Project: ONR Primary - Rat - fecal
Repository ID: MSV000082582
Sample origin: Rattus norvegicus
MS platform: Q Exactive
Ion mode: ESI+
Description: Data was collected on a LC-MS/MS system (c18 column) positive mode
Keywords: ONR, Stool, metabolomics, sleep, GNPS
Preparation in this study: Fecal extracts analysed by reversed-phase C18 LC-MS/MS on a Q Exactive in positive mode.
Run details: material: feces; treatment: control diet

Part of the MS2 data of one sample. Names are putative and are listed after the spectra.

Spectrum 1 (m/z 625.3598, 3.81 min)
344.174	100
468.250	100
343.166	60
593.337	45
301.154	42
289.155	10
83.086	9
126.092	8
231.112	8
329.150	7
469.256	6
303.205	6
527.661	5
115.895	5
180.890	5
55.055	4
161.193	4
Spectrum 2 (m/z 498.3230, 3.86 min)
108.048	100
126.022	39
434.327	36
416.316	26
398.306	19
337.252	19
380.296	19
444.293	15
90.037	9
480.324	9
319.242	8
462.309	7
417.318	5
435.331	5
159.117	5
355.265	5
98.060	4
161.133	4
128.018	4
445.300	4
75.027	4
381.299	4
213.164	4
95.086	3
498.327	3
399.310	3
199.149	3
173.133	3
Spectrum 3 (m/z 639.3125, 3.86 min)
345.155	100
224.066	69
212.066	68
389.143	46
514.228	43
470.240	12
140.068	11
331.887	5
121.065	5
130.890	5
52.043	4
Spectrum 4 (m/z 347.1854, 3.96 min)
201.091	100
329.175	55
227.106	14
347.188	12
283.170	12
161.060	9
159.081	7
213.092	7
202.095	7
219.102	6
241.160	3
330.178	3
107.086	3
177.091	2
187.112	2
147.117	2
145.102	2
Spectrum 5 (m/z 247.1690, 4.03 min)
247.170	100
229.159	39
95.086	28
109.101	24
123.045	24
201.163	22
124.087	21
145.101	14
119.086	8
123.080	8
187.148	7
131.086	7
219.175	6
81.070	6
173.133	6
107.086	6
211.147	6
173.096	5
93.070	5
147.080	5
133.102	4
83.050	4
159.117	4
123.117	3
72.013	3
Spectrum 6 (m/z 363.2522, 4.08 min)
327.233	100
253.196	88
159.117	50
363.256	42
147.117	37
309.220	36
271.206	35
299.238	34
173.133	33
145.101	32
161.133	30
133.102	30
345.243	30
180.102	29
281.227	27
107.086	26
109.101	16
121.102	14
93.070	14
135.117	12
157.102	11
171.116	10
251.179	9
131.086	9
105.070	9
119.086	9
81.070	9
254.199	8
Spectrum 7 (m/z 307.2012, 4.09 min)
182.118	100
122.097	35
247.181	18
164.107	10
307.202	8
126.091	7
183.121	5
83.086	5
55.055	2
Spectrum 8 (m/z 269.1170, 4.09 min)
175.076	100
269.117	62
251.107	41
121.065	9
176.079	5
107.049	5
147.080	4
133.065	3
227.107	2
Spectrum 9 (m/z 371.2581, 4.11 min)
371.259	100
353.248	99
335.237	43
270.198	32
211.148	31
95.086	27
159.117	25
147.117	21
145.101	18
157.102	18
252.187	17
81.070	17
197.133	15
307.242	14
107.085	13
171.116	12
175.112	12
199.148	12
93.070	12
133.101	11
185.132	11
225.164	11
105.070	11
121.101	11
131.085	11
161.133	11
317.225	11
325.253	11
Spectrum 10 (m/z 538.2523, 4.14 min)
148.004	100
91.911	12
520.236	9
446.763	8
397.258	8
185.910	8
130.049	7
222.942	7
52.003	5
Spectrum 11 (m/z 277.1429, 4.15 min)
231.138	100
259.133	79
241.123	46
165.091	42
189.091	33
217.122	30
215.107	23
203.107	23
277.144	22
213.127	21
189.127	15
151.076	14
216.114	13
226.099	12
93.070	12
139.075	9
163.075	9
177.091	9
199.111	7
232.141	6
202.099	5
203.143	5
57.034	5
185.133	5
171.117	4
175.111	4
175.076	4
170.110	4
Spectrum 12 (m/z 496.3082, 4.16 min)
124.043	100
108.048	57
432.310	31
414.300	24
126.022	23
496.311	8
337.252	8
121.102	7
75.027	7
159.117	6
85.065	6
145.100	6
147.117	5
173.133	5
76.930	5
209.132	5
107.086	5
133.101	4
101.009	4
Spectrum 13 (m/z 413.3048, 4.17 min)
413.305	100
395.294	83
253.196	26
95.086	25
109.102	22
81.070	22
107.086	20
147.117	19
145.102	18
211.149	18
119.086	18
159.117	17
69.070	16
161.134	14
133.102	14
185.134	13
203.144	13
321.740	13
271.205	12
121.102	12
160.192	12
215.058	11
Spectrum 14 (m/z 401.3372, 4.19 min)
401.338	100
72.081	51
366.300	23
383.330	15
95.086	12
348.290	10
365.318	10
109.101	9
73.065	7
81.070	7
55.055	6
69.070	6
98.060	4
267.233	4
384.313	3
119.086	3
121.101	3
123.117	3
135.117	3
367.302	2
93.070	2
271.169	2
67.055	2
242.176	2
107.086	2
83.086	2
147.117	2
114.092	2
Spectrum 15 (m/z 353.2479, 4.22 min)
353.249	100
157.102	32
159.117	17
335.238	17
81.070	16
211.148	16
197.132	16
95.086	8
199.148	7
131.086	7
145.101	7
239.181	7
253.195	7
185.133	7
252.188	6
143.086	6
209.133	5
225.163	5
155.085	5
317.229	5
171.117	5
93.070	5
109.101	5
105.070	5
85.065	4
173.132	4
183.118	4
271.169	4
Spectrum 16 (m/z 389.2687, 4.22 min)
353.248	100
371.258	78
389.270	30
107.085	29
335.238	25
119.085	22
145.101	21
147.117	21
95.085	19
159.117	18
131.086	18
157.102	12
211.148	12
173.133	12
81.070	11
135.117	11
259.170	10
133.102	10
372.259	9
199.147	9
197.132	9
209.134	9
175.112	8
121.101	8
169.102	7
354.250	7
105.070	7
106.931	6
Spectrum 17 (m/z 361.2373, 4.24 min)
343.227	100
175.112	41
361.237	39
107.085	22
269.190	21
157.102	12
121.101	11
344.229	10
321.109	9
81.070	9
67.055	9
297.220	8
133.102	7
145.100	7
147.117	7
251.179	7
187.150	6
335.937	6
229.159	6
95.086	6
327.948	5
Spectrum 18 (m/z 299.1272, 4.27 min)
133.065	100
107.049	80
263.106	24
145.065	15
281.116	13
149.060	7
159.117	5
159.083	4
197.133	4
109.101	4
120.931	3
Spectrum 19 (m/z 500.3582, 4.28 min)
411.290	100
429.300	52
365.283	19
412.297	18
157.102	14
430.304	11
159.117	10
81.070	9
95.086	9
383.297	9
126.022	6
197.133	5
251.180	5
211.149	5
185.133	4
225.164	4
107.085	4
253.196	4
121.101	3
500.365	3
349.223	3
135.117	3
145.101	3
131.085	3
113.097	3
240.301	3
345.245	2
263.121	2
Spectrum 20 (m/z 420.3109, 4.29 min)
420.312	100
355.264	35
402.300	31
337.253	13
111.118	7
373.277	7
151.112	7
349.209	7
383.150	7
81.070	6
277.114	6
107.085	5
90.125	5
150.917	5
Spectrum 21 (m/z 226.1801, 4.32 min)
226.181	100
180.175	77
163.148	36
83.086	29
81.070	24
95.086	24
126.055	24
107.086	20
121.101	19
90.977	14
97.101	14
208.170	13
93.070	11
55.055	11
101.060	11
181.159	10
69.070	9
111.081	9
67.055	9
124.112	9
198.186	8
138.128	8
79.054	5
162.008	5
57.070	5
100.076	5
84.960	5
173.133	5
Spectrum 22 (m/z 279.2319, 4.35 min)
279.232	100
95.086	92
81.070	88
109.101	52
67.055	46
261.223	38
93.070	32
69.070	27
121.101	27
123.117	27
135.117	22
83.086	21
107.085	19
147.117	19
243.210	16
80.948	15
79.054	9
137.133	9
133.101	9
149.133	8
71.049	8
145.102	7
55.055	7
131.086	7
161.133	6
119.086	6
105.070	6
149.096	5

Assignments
1 (625.3598): C34H49N4O7+; most likely C34H48N4O7 as [M+H]+. No structure assigned. Class: Tetrapyrroles and derivatives.
Annotated peaks: 55.055 C4H7+; 83.086 C6H11+; 126.092 C7H12NO+; 231.112 C13H15N2O2+; 289.155 C16H21N2O3+; 301.154 C14H23NO6+•; 329.150 C18H21N2O4+; 343.166 C19H23N2O4+; 344.174 C19H24N2O4+•; 468.250 C26H34N3O5+
2 (498.3230): C27H48NO5S+; most likely C27H47NO5S as [M+H]+. No structure assigned. Class: Steroids and steroid derivatives.
Annotated peaks: 90.037 C3H8NS+; 98.060 C5H8NO+; 108.048 C3H10NOS+; 126.022 C2H8NO3S+; 159.117 C12H15+; 161.133 C12H17+; 319.242 C24H31+; 337.252 C24H33O+; 355.265 C24H35O2+; 380.296 C26H38NO+; 398.306 C26H40NO2+; 416.316 C26H42NO3+ (loss of CH6O2S); 434.327 C26H44NO4+ (loss of CH4OS); 444.293 C27H42NO2S+ (loss of 3 H2O); 498.327 C27H48NO5S+ (precursor)
Ranked candidates for C27H47NO5S [M+H]+: CC(CCC(=O)NCCS(C)=O)C1CCC2C3C(O)CC4CC(O)CCC4(C)C3CC(O)C12C 0.19; CC(CCC(=O)NCCS(C)=O)C1CCC2C3C(O)C(O)C4CC(O)CCC4(C)C3CCC12C (in silico) 0.11; something else 0.70
3 (639.3125): Unknown.
4 (347.1854): The ion is C20H27O5+. Class: Prenol lipids. Estimated probability 1.00.
Annotated peaks: 159.081 C11H11O+; 161.060 C10H9O2+; 201.091 C13H13O2+; 213.092 C14H13O2+; 219.102 C13H15O3+; 227.106 C15H15O2+; 283.170 C19H23O2+ (loss of CH2O2 + H2O); 329.175 C20H25O4+ (loss of H2O); 347.188 C20H27O5+ (precursor)
5 (247.1690): The ion is C16H23O2+. Estimated probability 1.00.
Annotated peaks: 81.070 C6H9+; 83.050 C5H7O+; 93.070 C7H9+; 95.086 C7H11+; 107.086 C8H11+; 109.101 C8H13+; 119.086 C9H11+; 123.045 C7H7O2+; 123.080 C8H11O+; 123.117 C9H15+; 131.086 C10H11+; 133.102 C10H13+; 145.101 C11H13+; 147.080 C10H11O+; 159.117 C12H15+ (loss of C4H8O2); 173.096 C12H13O+ (loss of C4H10O); 173.133 C13H17+ (loss of C3H6O2); 187.148 C14H19+ (loss of C2H4O2); 201.163 C15H21+ (loss of CH2O2); 219.175 C15H23O+ (loss of CO); 229.159 C16H21O+ (loss of H2O); 247.170 C16H23O2+ (precursor)
6 (363.2522): The ion is C22H35O4+. Class: Steroids and steroid derivatives. Estimated probability 1.00.
Annotated peaks: 81.070 C6H9+; 93.070 C7H9+; 105.070 C8H9+; 107.086 C8H11+; 109.101 C8H13+; 119.086 C9H11+; 121.102 C9H13+; 131.086 C10H11+; 133.102 C10H13+; 135.117 C10H15+; 145.101 C11H13+; 147.117 C11H15+; 157.102 C12H13+; 159.117 C12H15+; 161.133 C12H17+; 171.116 C13H15+; 173.133 C13H17+; 251.179 C19H23+; 253.196 C19H25+; 271.206 C19H27O+ (loss of C3H8O3); 281.227 C21H29+ (loss of CH6O4); 299.238 C21H31O+ (loss of CH2O2 + H2O); 309.220 C22H29O+ (loss of 3 H2O); 327.233 C22H31O2+ (loss of 2 H2O); 345.243 C22H33O3+ (loss of H2O); 363.256 C22H35O4+ (precursor)
7 (307.2012): Ion formula probably C17H27N2O3+.
Annotated peaks: 83.086 C6H11+; 122.097 C8H12N+; 126.091 C7H12NO+; 164.107 C10H14NO+; 182.118 C10H16NO2+; 247.181 C15H23N2O+ (loss of C2H4O2); 307.202 C17H27N2O3+ (precursor)
8 (269.1170): The ion is C17H17O3+. Estimated probability 1.00.
Annotated peaks: 107.049 C7H7O+; 121.065 C8H9O+; 147.080 C10H11O+; 175.076 C11H11O2+ (loss of C6H6O); 251.107 C17H15O2+ (loss of H2O); 269.117 C17H17O3+ (precursor)
9 (371.2581): The ion is C24H35O3+. Class: Steroids and steroid derivatives. Estimated probability 1.00.
Annotated peaks: 81.070 C6H9+; 93.070 C7H9+; 95.086 C7H11+; 105.070 C8H9+; 107.085 C8H11+; 121.101 C9H13+; 131.085 C10H11+; 133.101 C10H13+; 145.101 C11H13+; 147.117 C11H15+; 157.102 C12H13+; 159.117 C12H15+; 161.133 C12H17+; 171.116 C13H15+; 175.112 C12H15O+; 185.132 C14H17+; 197.133 C15H17+; 199.148 C15H19+; 211.148 C16H19+; 225.164 C17H21+; 252.187 C19H24+•; 270.198 C19H26O+•; 307.242 C23H31+ (loss of CH2O2 + H2O); 325.253 C23H33O+ (loss of CH2O2); 335.237 C24H31O+ (loss of 2 H2O); 353.248 C24H33O2+ (loss of H2O); 371.259 C24H35O3+ (precursor)
10 (538.2523): Unassigned.
11 (277.1429): C16H21O4+; most likely C16H20O4 as [M+H]+. No structure assigned.
Annotated peaks: 57.034 C3H5O+; 93.070 C7H9+; 139.075 C8H11O2+; 151.076 C9H11O2+; 163.075 C10H11O2+; 165.091 C10H13O2+; 171.117 C13H15+; 175.076 C11H11O2+; 175.111 C12H15O+; 177.091 C11H13O2+; 185.133 C14H17+ (loss of C2H4O4); 189.091 C12H13O2+ (loss of C4H8O2); 189.127 C13H17O+ (loss of C3H4O3); 199.111 C14H15O+ (loss of C2H6O3); 203.107 C13H15O2+ (loss of C3H6O2); 203.143 C14H19O+ (loss of C2H2O3); 213.127 C15H17O+ (loss of CH2O2 + H2O); 215.107 C14H15O2+ (loss of C2H6O2); 216.114 C14H16O2+•; 217.122 C14H17O2+ (loss of C2H4O2); 226.099 C15H14O2+•; 231.138 C15H19O2+ (loss of CH2O2); 241.123 C16H17O2+ (loss of 2 H2O); 259.133 C16H19O3+ (loss of H2O); 277.144 C16H21O4+ (precursor)
Ranked candidates: CC1=C(C)C(=O)C(CCC2(C)CCC(=O)O2)=C(C)C1=O as [M+H]+ 0.21; CC(=CCC1=C(C)C(=O)C(C)=C(C)C1=O)CCC(=O)O as [M+H]+ 0.16; Tocopheronic acid, CC1=C(C)C(=O)C(CCC(C)(O)CCC(=O)O)=C(C)C1=O as [M+H-H2O]+ 0.07; something else 0.56
12 (496.3082): The ion is C27H46NO5S+. Class: Steroids and steroid derivatives.
Annotated peaks: 75.027 C3H7S+; 85.065 C5H9O+; 107.086 C8H11+; 108.048 C3H10NOS+; 121.102 C9H13+; 124.043 C3H10NO2S+; 126.022 C2H8NO3S+; 133.101 C10H13+; 145.100 C11H13+; 147.117 C11H15+; 159.117 C12H15+; 173.133 C13H17+; 209.132 C16H17+; 337.252 C24H33O+; 414.300 C26H40NO3+ (loss of CH6O2S); 432.310 C26H42NO4+ (loss of CH4OS); 496.311 C27H46NO5S+ (precursor)
Ranked candidates for C27H45NO5S [M+H]+: CC(CCC(=O)NCCS(C)(=O)=O)C1CCC2C3C(=O)CC4CC(O)CCC4(C)C3CCC12C 0.13; something else 0.87
13 (413.3048): The ion is C27H41O3+. Class: Steroids and steroid derivatives.
Annotated peaks: 69.070 C5H9+; 81.070 C6H9+; 95.086 C7H11+; 107.086 C8H11+; 109.102 C8H13+; 119.086 C9H11+; 121.102 C9H13+; 133.102 C10H13+; 145.102 C11H13+; 147.117 C11H15+; 159.117 C12H15+; 161.134 C12H17+; 203.144 C14H19O+; 211.149 C16H19+; 253.196 C19H25+; 271.205 C19H27O+; 395.294 C27H39O2+ (loss of H2O); 413.305 C27H41O3+ (precursor)
14 (401.3372): C22H45N2O4+; most likely C22H44N2O4 as [M+H]+. No structure assigned. Estimated probability 0.96.
Annotated peaks: 55.055 C4H7+; 67.055 C5H7+; 69.070 C5H9+; 72.081 C4H10N+; 73.065 C4H9O+; 81.070 C6H9+; 83.086 C6H11+; 93.070 C7H9+; 95.086 C7H11+; 98.060 C5H8NO+; 107.086 C8H11+; 109.101 C8H13+; 119.086 C9H11+; 121.101 C9H13+; 123.117 C9H15+; 135.117 C10H15+; 147.117 C11H15+; 242.176 C13H24NO3+; 267.233 C17H31O2+; 348.290 C22H38NO2+ (loss of 2 H2O + NH3); 365.318 C22H41N2O2+ (loss of 2 H2O); 366.300 C22H40NO3+ (loss of H2O + NH3); 384.313 C22H42NO4+ (loss of NH3); 401.338 C22H45N2O4+ (precursor)
15 (353.2479): The ion is C24H33O2+. Class: Steroids and steroid derivatives. May be an in-source fragment.
Annotated peaks: 81.070 C6H9+; 85.065 C5H9O+; 93.070 C7H9+; 95.086 C7H11+; 105.070 C8H9+; 109.101 C8H13+; 131.086 C10H11+; 143.086 C11H11+; 145.101 C11H13+; 155.085 C12H11+; 157.102 C12H13+; 159.117 C12H15+; 171.117 C13H15+; 173.132 C13H17+; 185.133 C14H17+; 197.132 C15H17+; 199.148 C15H19+; 209.133 C16H17+; 211.148 C16H19+; 252.188 C19H24+•; 253.195 C19H25+; 271.169 C18H23O2+ (loss of C6H10); 335.238 C24H31O+ (loss of H2O); 353.249 C24H33O2+ (precursor)
16 (389.2687): The ion is C24H37O4+. Class: Steroids and steroid derivatives.
Annotated peaks: 81.070 C6H9+; 95.085 C7H11+; 105.070 C8H9+; 107.085 C8H11+; 119.085 C9H11+; 121.101 C9H13+; 131.086 C10H11+; 133.102 C10H13+; 135.117 C10H15+; 145.101 C11H13+; 147.117 C11H15+; 157.102 C12H13+; 159.117 C12H15+; 169.102 C13H13+; 173.133 C13H17+; 175.112 C12H15O+; 197.132 C15H17+; 199.147 C15H19+; 211.148 C16H19+; 259.170 C17H23O2+; 335.238 C24H31O+ (loss of 3 H2O); 353.248 C24H33O2+ (loss of 2 H2O); 371.258 C24H35O3+ (loss of H2O); 389.270 C24H37O4+ (precursor)
17 (361.2373): C22H33O4+; most likely C22H32O4 as [M+H]+. No structure assigned. Class: Steroids and steroid derivatives. Estimated probability 0.90.
Annotated peaks: 67.055 C5H7+; 81.070 C6H9+; 95.086 C7H11+; 107.085 C8H11+; 121.101 C9H13+; 133.102 C10H13+; 147.117 C11H15+; 157.102 C12H13+; 175.112 C12H15O+; 229.159 C16H21O+; 251.179 C19H23+; 269.190 C19H25O+ (loss of C3H8O3); 343.227 C22H31O3+ (loss of H2O); 361.237 C22H33O4+ (precursor)
Ranked candidates for C22H32O4 [M+H]+: 9alpha-hydroxy-3-oxo-23,24-bisnorchol-4-en-22-oate, CC(C(=O)O)C1CCC2C3CCC4=CC(=O)CCC4(C)C3(O)CCC12C 0.06; CC(C(=O)O)C1CCC2C3CCC4CC5CCC4(C)C3(O5)C(=O)CC12C 0.04; CC(C(=O)O)C1CCC2C3=CC(=O)C4CC(O)CCC4(C)C3CCC21C (in silico) 0.03; something else 0.87
18 (299.1272): Putatively Enterolactone (C18H18O4, [M+H]+): O=C1OCC(Cc2cccc(O)c2)C1Cc1cccc(O)c1. (Lignans, neolignans and related compounds > Furanoid lignans).
Annotated peaks: 107.049 C7H7O+ from *Cc1cccc(O)c1; 133.065 C9H9O+; 145.065 C10H9O+; 149.060 C9H9O2+; 263.106 C18H15O2+ (loss of 2 H2O); 281.116 C18H17O3+ (loss of H2O)
19 (500.3582): C27H50NO7+; most likely C27H46O7 as [M+NH4]+. No structure assigned. Class: Steroids and steroid derivatives. Estimated probability 0.94.
Annotated peaks: 81.070 C6H9+; 95.086 C7H11+; 157.102 C12H13+; 159.117 C12H15+; 185.133 C14H17+; 197.133 C15H17+; 211.149 C16H19+; 225.164 C17H21+; 251.180 C19H23+; 383.297 C26H39O2+; 411.290 C27H39O3+ (loss of H11NO4); 412.297 C27H40O3+•; 429.300 C27H41O4+ (loss of H9NO3)
Ranked candidates for C27H46O7 [M+NH4]+: CC(CCC(O)C(C)C(=O)O)C1CCC2C3C(O)CC4CC(O)CC(O)C4(C)C3CC(O)C12C 0.08; CC(CCC(O)C(C)C(=O)O)C1CCC2C3C(O)C(O)C4CC(O)CCC4(C)C3CC(O)C12C 0.05; something else 0.87
20 (420.3109): The ion is C25H42NO4+.
Annotated peaks: 81.070 C6H9+; 107.085 C8H11+; 111.118 C8H15+; 151.112 C10H15O+; 337.253 C24H33O+ (loss of CH9NO3); 355.264 C24H35O2+ (loss of CH7NO2); 402.300 C25H40NO3+ (loss of H2O); 420.312 C25H42NO4+ (precursor)
21 (226.1801): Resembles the [M+H-H2O]+ spectrum of FA 13:1;O2 (m/z 227.1642); the precursor differs by +HN -O. That gives C13H24NO2+. Suggests O replaced by NH (such as acid to amide). The formula is firmer than the structure.
Annotated peaks: 55.055 C4H7+; 57.070 C4H9+; 67.055 C5H7+; 69.070 C5H9+; 79.054 C6H7+; 81.070 C6H9+; 83.086 C6H11+; 93.070 C7H9+; 95.086 C7H11+; 97.101 C7H13+; 100.076 C5H10NO+; 101.060 C5H9O2+; 107.086 C8H11+; 111.081 C7H11O+; 121.101 C9H13+; 124.112 C8H14N+; 138.128 C9H16N+ (loss of C4H8O2); 163.148 C12H19+ (loss of CH5NO2); 180.175 C12H22N+ (loss of CH2O2); 181.159 C12H21O+ (loss of CH3NO); 226.181 C13H24NO2+ (precursor)
22 (279.2319): The ion is C18H31O2+. Class: Fatty Acyls. Estimated probability 1.00.
Annotated peaks: 55.055 C4H7+; 67.055 C5H7+; 69.070 C5H9+; 71.049 C4H7O+; 79.054 C6H7+; 81.070 C6H9+; 83.086 C6H11+; 93.070 C7H9+; 95.086 C7H11+; 105.070 C8H9+; 107.085 C8H11+; 109.101 C8H13+; 119.086 C9H11+; 121.101 C9H13+; 123.117 C9H15+; 131.086 C10H11+; 133.101 C10H13+; 135.117 C10H15+; 137.133 C10H17+; 145.102 C11H13+; 147.117 C11H15+; 149.096 C10H13O+; 149.133 C11H17+; 161.133 C12H17+; 243.210 C18H27+ (loss of 2 H2O); 261.223 C18H29O+ (loss of H2O); 279.232 C18H31O2+ (precursor)
